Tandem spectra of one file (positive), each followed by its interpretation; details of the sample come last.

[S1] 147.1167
strong (>30%): 91.0542 [C7H7+] 105.0698 [C8H9+] 119.0855 [C9H11+] 147.1167 [C11H15+ precursor]
medium (5-30%): 67.0545 [C5H7+] 79.0544 [C6H7+] 81.0700 [C6H9+]
weak (<5%): 55.0547 [C4H7+] 69.0702 [C5H9+] 84.0809 93.0698 [C7H9+] 106.0729 120.0888 145.1010
Result: Ion formula C11H15+; adduct and structure open. Confidence 1.00. Eluted at 4.0 min.

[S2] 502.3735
strong (>30%): 502.3743 [C27H52NO7+ precursor]
medium (5-30%): 466.3532 [C27H48NO5+] 484.3639 [C27H50NO6+]
weak (<5%): 60.0450 [C2H6NO+] 67.0548 [C5H7+] 81.0702 [C6H9+] 84.0811 [C5H10N+] 86.0968 [C5H12N+] 93.0700 [C7H9+] 95.0855 [C7H11+] 107.0853 [C8H11+] 109.0648 [C7H9O+] 119.0854 [C9H11+] 121.1012 [C9H13+] 159.1168 [C12H15+] 173.1323 [C13H17+] 294.2436 [C18H32NO2+] 448.3424 [C27H46NO4+]
Result: Ion formula probably C27H52NO7+. Confidence 0.55. Eluted at 4.0 min.

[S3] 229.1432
strong (>30%): 147.1168 [C11H15+] 165.1276 [C11H17O+] 229.1435 [C12H21O4+ precursor]
medium (5-30%): 67.0545 [C5H7+] 70.0654 81.0699 [C6H9+] 91.0542 [C7H7+] 93.0700 [C7H9+] 95.0856 [C7H11+] 105.0699 [C8H9+] 107.0855 [C8H11+] 119.0855 [C9H11+] 121.1014 [C9H13+] 123.1166 [C9H15+] 133.1014 [C10H13+] 157.1015 [C12H13+] 175.1116 [C12H15O+] 193.1224 [C12H17O2+]
Result: C12H20O4, [M+H]+: FA 12:2;O2 or an isomer (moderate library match). Compound class: fatty acid. Eluted at 4.0 min.

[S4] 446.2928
strong (>30%): 104.0528 [C4H10NS+] 118.0862 [C5H12NO2+] 133.0317 [C5H9O2S+] 136.0617 150.0583 [C5H12NO2S+]
medium (5-30%): 56.0500 [C3H6N+] 67.0546 [C5H7+] 69.0703 [C5H9+] 81.0700 [C6H9+] 95.0855 [C7H11+] 102.0549 [C4H8NO2+] 107.0856 [C8H11+] 109.1011 [C8H13+] 124.0756 [C7H10NO+] 140.1068 [C8H14NO+] 147.1168 [C11H15+] 160.0970 [C7H14NO3+] 279.2318 [C18H31O2+]
Result: Likely formula C23H43NO5S ([M+H]+, ion C23H44NO5S+). Likely class: Carboxylic acids and derivatives. Confidence 0.91. Eluted at 4.0 min.

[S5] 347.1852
strong (>30%): 201.0908 [C13H13O2+] 329.1745 [C20H25O4+]
medium (5-30%): 60.0448 95.0855 [C7H11+] 145.1009 [C11H13+] 159.0801 [C11H11O+] 161.0598 [C10H9O2+] 202.0940 213.0911 [C14H13O2+] 227.1059 [C15H15O2+] 283.1681 [C19H23O2+] 347.1859 [C20H27O5+ precursor]
weak (<5%): 107.0857 [C8H11+] 187.1119 [C13H15O+] 218.1904 219.1012 [C13H15O3+] 330.1776
Result: Ion formula C20H27O5+; adduct and structure open. Likely class: Prenol lipids. Confidence 1.00. Eluted at 4.0 min.

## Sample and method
Sample origin: Mus musculus
Mass spectrometer: Q Exactive
Preparation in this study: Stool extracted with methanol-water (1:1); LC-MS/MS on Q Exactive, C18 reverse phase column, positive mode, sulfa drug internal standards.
Treatment: MV
Extract: methanol-water (1:1)
Latitude and longitude as deposited: 42.06 N, 87.67 W
Time: surgery
Material: stool
Sleep: sleep deprivation
Method: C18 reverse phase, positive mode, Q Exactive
Strain: C57BL/6N
Title: ONR Primary - Stool
Keywords: sleep, GNPS, ONR, Stool, Metabolomics
Repository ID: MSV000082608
